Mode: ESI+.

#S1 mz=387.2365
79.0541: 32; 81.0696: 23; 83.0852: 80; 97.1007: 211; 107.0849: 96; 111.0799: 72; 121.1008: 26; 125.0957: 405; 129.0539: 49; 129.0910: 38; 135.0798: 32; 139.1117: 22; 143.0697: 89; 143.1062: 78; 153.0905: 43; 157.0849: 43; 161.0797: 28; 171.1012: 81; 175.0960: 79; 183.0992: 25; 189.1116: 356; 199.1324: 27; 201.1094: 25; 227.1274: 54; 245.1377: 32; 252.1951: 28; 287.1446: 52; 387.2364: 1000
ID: Ion formula C20H35O7+; adduct and structure open. RT 398 s.

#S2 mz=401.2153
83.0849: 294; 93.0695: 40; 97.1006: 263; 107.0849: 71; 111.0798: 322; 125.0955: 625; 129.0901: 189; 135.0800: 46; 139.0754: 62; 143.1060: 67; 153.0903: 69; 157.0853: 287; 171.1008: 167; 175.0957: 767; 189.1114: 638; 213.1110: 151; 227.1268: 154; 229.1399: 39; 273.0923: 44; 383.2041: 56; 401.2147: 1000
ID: Ion formula probably C20H33O8+. RT 384 s.

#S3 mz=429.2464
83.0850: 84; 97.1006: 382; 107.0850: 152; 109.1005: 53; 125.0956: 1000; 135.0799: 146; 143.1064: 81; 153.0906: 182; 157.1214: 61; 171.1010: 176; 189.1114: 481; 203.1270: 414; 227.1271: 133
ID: Fragment formulas: 189.1114 C9H17O4+, 125.0956 C8H13O+. Ion formula C22H37O8+; adduct and structure open. RT 491 s.

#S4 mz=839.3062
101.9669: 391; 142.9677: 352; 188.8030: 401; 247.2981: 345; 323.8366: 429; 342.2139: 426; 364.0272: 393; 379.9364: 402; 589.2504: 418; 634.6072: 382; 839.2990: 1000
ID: Not annotated. RT 581 s.

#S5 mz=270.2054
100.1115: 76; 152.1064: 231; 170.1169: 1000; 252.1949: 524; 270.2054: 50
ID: Peaks explained: 252.1949 C15H26NO2+, 170.1169 C9H16NO2+, 152.1064 C9H14NO+. C15H28NO3+; most likely C15H27NO3 as [M+H]+. No structure assigned. RT 396 s.

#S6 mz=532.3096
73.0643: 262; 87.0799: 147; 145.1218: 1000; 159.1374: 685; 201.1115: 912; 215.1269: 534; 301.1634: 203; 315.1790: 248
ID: Ion formula probably C26H46NO10+. RT 644 s.

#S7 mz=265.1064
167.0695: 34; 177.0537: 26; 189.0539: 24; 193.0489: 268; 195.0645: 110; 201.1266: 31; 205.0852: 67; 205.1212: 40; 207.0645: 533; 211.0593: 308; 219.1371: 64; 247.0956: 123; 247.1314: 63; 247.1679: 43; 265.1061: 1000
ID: Fragment formulas: 211.0593 C10H11O5+, 207.0645 C11H11O4+, 193.0489 C10H9O4+. Ion formula C14H17O5+; adduct and structure open. RT 359 s.

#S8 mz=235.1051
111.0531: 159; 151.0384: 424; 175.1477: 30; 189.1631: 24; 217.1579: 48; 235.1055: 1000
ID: Unassigned. RT 546 s.

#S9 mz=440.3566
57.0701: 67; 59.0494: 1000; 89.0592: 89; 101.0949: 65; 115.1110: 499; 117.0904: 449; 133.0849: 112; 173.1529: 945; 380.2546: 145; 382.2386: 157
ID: Fragments: 173.1529 C10H21O2+, 115.1110 C7H15O+, 59.0494 C3H7O+. C22H50NO7+; most likely C22H46O7 as [M+NH4]+. No structure assigned. RT 551 s.
Possible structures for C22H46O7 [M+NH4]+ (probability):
  CCCCOCC(C)OCC(C)OCC(C)OCC(C)OCC(C)OCC(C)O (0.44)
  CCCCOC(C)COC(C)COC(C)COC(C)COC(C)COC(C)CO (0.14)
  CC(C)COC(C)COC(C)COC(C)COC(C)COC(C)COC(C)CO (0.05)
  none of these (0.37)

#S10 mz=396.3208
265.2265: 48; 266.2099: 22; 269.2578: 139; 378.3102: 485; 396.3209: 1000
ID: Ion formula probably C22H42N3O3+. RT 357 s.

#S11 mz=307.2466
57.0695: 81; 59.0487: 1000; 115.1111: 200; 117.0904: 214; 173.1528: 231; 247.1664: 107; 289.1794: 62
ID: C16H35O5+; most likely C16H34O5 as [M+H]+. No structure assigned. Likely class: Organooxygen compounds. RT 490 s.
Possible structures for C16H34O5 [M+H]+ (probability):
  CCCCOCC(C)OCC(C)OCC(C)OCC(C)O (0.30)
  3-[3-[3-(3-butoxypropoxy)propoxy]propoxy]propan-1-ol, CCCCOCCCOCCCOCCCOCCCO (0.24)
  2-[2-[2-(2-butoxypropoxy)propoxy]propoxy]propan-1-ol, CCCCOC(C)COC(C)COC(C)COC(C)CO (0.05)
  none of these (0.41)

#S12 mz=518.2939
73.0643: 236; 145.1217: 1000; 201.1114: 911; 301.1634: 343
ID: Ion formula probably C25H44NO10+. RT 638 s.
Possible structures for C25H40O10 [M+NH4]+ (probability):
  CC(C)C1OC(=O)C(C(C)C)OC(=O)C(C(C)C)OC(=O)C(C(C)C)OC(=O)C(C(C)C)OC1=O (in silico) (0.16)
  none of these (0.84)

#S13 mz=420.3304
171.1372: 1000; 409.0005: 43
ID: Ion formula C22H46NO6+; adduct and structure open. RT 634 s.

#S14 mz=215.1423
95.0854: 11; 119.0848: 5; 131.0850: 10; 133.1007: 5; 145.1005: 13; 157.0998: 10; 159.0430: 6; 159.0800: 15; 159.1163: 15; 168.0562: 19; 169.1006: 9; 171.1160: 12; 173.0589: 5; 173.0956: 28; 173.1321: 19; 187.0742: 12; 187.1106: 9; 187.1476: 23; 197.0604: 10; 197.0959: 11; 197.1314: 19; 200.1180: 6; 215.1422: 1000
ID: Ion formula C15H19O+; adduct and structure open. RT 557 s.

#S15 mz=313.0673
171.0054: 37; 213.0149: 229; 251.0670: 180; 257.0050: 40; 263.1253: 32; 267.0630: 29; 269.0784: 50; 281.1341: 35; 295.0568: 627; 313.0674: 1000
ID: C15H14NaO6+; most likely C15H14O6 as [M+Na]+. No structure assigned. RT 309 s.

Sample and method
Source given for the study: environmental samples
MS platform: LTQ Orbitrap Elite
Run details: material: sea spray aerosol on filter
Dataset: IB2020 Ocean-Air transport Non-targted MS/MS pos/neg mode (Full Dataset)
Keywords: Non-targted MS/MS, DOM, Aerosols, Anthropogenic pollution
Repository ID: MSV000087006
